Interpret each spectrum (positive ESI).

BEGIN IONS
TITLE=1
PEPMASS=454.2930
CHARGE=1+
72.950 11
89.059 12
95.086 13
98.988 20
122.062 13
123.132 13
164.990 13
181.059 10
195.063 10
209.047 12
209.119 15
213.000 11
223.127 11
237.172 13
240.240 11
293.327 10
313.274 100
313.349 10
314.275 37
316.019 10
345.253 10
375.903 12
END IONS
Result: lysophosphatidylethanolamine; LPE 16:0; C21H44NO7P; [M+H]+. Elutes at 403 s.
Peaks:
313.274: C19H37O3+
237.172: C14H23NO2+•
95.086: C7H11+
89.059: C4H9O2+

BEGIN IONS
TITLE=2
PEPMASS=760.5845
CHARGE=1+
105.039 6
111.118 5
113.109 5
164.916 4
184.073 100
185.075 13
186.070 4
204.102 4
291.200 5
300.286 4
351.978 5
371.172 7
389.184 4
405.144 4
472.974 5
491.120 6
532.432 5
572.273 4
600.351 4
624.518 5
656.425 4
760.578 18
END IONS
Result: phosphatidylcholine; PC 34:1; C42H82NO8P; [M+H]+. Elutes at 413 s.
Peaks:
760.578: C42H83NO8P+ precursor
204.102: C12H14NO2+
184.073: C5H15NO4P+

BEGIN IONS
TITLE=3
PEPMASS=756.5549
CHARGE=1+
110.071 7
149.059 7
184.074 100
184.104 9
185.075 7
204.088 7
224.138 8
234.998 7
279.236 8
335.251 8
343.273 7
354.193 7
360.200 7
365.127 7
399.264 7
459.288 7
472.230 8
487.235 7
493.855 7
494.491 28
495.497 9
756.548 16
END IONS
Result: phosphatidylcholine; PC 34:3; C42H78NO8P; [M+H]+. Elutes at 432 s.
Peaks:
756.548: C42H79NO8P+ precursor
459.288: C24H44O6P+
204.088: C8H14NO5+
184.074: C5H15NO4P+

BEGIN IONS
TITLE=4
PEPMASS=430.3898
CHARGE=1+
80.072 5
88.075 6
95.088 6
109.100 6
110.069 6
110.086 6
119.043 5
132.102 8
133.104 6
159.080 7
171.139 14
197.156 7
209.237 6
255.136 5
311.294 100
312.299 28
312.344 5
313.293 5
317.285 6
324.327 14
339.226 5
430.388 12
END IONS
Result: The ion is C25H52NO4+. Elutes at 481 s.
Peaks:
430.388: C25H52NO4+ precursor
324.327: C21H42NO+
317.285: C22H37O+
311.294: C20H39O2+
171.139: C10H19O2+
132.102: C6H14NO2+
88.075: C4H10NO+

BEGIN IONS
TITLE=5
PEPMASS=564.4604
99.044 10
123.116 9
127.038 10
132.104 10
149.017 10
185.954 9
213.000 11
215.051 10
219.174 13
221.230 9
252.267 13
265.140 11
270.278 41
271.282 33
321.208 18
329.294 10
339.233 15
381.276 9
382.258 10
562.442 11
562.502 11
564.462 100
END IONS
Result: Unassigned. Elutes at 485 s.

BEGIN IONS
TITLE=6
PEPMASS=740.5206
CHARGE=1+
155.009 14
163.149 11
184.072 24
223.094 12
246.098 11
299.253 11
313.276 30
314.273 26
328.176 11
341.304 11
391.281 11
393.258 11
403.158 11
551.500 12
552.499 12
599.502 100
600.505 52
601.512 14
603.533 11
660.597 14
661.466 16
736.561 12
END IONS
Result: The ion is C41H75NO8P+. Elutes at 497 s.
Peaks:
603.533: C39H71O4+
599.502: C39H67O4+
552.499: C34H66NO4+
393.258: C30H33+
341.304: C21H41O3+
313.276: C22H35N+•
184.072: C9H12O4+•
163.149: C12H19+

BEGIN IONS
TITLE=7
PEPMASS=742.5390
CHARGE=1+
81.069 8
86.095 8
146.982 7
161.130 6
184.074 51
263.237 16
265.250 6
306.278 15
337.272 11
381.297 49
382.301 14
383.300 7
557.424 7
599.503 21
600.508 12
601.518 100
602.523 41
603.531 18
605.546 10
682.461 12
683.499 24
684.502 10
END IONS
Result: The ion is C41H77NO8P+. Class: Glycerophospholipids. Elutes at 553 s.
Peaks:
683.499: C39H72O7P+ (loss of C2H5NO)
682.461: C38H67O8P+•
601.518: C39H69O4+
599.503: C39H67O4+
263.237: C18H31O+
184.074: C5H15NO4P+

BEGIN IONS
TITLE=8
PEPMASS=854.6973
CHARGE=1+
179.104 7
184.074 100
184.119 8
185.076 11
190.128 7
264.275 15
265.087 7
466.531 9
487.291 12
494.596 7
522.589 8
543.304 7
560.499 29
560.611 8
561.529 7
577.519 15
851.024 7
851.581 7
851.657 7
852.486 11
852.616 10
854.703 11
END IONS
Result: Level 3: PC O-42:3 | C50H96NO7P | [M+H]+. Sum composition; the individual chains are not resolved. Elutes at 556 s.
Peaks:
854.703: C50H97NO7P+ precursor
577.519: C37H69O4+
560.611: C39H78N+
184.074: C5H15NO4P+

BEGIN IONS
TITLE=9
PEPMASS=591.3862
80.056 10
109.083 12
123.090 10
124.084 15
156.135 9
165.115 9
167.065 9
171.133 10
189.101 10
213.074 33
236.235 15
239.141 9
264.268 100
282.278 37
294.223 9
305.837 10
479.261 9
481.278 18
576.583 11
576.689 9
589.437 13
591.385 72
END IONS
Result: No annotation. Elutes at 621 s.

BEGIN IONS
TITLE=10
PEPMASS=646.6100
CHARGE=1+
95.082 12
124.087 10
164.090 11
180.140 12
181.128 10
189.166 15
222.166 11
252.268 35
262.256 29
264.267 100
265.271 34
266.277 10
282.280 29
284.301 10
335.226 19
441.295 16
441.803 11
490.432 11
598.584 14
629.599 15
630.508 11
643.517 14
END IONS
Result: Cer 18:1;O2/24:2, C42H79NO3, [M+H]+; ceramide by its class-specific fragments. Elutes at 654 s.
Peaks:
282.280: C18H36NO+
252.268: C17H34N+

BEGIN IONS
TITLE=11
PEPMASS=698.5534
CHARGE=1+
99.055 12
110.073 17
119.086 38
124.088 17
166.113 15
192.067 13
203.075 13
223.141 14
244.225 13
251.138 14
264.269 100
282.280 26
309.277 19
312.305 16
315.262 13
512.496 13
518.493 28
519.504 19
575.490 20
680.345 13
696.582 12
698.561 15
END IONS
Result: Level 3: HexCer 18:1;O2/16:1 | C40H75NO8 | [M+H]+. Double-bond positions are not determined. Elutes at 656 s.
Peaks:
698.561: C40H76NO8+ precursor
575.490: C33H67O7+
518.493: C34H64NO2+
512.496: C36H64O+•
282.280: C18H36NO+
264.269: C18H34N+
119.086: C9H11+

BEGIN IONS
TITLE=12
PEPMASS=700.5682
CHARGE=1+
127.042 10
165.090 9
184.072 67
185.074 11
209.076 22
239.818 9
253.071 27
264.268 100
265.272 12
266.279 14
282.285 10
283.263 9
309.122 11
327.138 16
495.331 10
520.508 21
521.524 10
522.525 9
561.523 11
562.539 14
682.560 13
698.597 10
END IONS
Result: Level 3: HexCer 18:1;O2/16:0 | C40H77NO8 | [M+H]+. Elutes at 677 s.
Peaks:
682.560: C40H76NO7+ (loss of H2O)
561.523: C37H69O3+
522.525: C34H68NO2+
520.508: C34H66NO2+
283.263: C18H35O2+
264.268: C18H34N+
253.071: C12H13O6+

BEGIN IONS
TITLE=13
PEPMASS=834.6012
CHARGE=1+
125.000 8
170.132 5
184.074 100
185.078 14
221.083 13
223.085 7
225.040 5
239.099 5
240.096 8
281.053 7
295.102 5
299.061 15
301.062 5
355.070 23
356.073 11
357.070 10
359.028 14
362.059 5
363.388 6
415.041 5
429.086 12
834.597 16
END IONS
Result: phosphatidylcholine; PC 40:6; C48H84NO8P; [M+H]+. Elutes at 741 s.
Peaks:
834.597: C48H85NO8P+ precursor
301.062: C16H14O4P+
221.083: C15H11NO+•
184.074: C5H15NO4P+
125.000: C2H6O4P+

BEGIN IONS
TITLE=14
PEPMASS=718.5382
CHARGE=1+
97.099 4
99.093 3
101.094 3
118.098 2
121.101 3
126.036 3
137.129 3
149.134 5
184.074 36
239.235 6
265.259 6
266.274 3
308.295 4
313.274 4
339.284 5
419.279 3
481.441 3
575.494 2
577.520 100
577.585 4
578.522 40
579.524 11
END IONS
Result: The ion is C39H77NO8P+. Class: Glycerophospholipids. Elutes at 768 s.
Peaks:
577.520: C37H69O4+
184.074: C5H15NO4P+

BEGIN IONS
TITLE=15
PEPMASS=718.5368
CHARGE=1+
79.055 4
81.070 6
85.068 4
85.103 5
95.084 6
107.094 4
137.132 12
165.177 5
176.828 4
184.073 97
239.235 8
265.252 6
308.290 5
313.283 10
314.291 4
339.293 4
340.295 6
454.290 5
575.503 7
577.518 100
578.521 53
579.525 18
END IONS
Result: The ion is C39H77NO8P+. Class: Glycerophospholipids. Elutes at 800 s.
Peaks:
577.518: C37H69O4+
575.503: C37H67O4+
265.252: C18H33O+
184.073: C5H15NO4P+
137.132: C10H17+
81.070: C6H9+
79.055: C6H7+

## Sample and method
Source given for the study: Homo sapiens
Mass spectrometer: maXis
Run details: food sample: FF6; material: fermented food
Project: CF Sputum vs. Food
